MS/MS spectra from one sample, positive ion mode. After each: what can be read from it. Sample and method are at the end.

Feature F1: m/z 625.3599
55.055:4[C4H7+] 83.086:9[C6H11+] 126.091:8[C7H12NO+] 166.087:2 180.102:7[C10H14NO2+] 231.113:7[C13H15N2O2+] 245.129:2 271.145:3 273.160:4 283.144:2 285.159:7[C17H21N2O2+] 289.154:8[C16H21N2O3+] 301.154:38[C17H21N2O3+] 302.157:6 303.169:3 329.149:13[C18H21N2O4+] 330.153:3 343.165:39[C19H23N2O4+] 344.173:100[C19H24N2O4+•] 345.177:20 408.229:4 450.240:3 467.239:2 468.249:100[C26H34N3O5+ (loss of C8H15NO2)] 469.253:32 593.334:62[C33H45N4O6+ (loss of CH4O)] 594.337:26 625.367:2[C34H49N4O7+ precursor]
ID: Ion C34H49N4O7+, likely [M+H]+ of C34H48N4O7; structure open. Likely class: Tetrapyrroles and derivatives. tR 3.2 min.

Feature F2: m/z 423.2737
81.070:17[C6H9+] 93.070:15[C7H9+] 95.086:27[C7H11+] 107.085:17[C8H11+] 109.101:15[C8H13+] 119.085:13[C9H11+] 145.101:20[C11H13+] 157.101:14[C12H13+] 159.117:18[C12H15+] 185.132:14[C14H17+] 195.117:13[C15H15+] 197.133:16[C15H17+] 199.148:16[C15H19+] 209.133:14[C16H17+] 211.148:19[C16H19+] 229.158:15[C16H21O+ (loss of C8H18O5)] 243.138:16 305.226:34[C23H29+ (loss of CH10O6)] 323.237:56[C23H31O+ (loss of CH8O5)] 324.240:18 333.222:24[C24H29O+ (loss of H10O5)] 341.248:36[C23H33O2+ (loss of CH6O4)] 351.232:100[C24H31O2+ (loss of H8O4)] 352.235:25 369.242:87[C24H33O3+ (loss of 3 H2O)] 370.246:30 387.253:35[C24H35O4+ (loss of 2 H2O)] 405.263:27[C24H37O5+ (loss of H2O)]
ID: Ion C24H39O6+, likely [M+H]+ of C24H38O6; structure open. tR 3.3 min.
Possible structures for C24H38O6 [M+H]+ (probability): 0.09 CC(CCC(=O)O)C1CCC2C3C(=O)C(O)C4CC(O)CCC4(C)C3CC(O)C12C | 0.08 CC(CCC(=O)O)C1CCC2C3C(O)CC4CC(O)CCC4(C)C3C(=O)C(O)C12C | 0.83 not listed

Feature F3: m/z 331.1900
55.055:18[C4H7+] 81.070:25[C6H9+] 83.086:38[C6H11+] 93.070:15[C7H9+] 95.086:29[C7H11+] 107.086:19[C8H11+] 126.091:36 149.060:15[C9H9O2+ (loss of C11H18O2)] 149.133:14[C11H17+ (loss of C9H10O4)] 159.117:17[C12H15+ (loss of C8H12O4)] 173.133:24[C13H17+ (loss of C7H10O4)] 183.117:14[C14H15+ (loss of C6H12O4)] 191.143:17[C13H19O+ (loss of C7H8O3)] 201.128:19[C14H17O+ (loss of C6H10O3)] 209.133:15[C16H17+ (loss of C4H10O4)] 211.112:37[C15H15O+ (loss of C5H12O3)] 219.138:49[C14H19O2+ (loss of C6H8O2)] 237.148:26[C14H21O3+ (loss of C6H6O)] 249.164:14[C19H21+ (loss of CH6O4)] 255.159:33[C14H23O4+ (loss of C6H4)] 267.174:100[C19H23O+ (loss of CH2O2 + H2O)] 268.178:19 285.184:61[C19H25O2+ (loss of CH2O2)] 286.189:14 313.179:19[C20H25O3+ (loss of H2O)] 313.215:16 315.162:28 331.190:53[C20H27O4+ precursor]
ID: Ion formula C20H27O4+; adduct and structure open. tR 3.3 min.

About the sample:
Source: Rattus norvegicus
MS platform: Q Exactive
Material: feces
Title: ONR RatStudy
Repository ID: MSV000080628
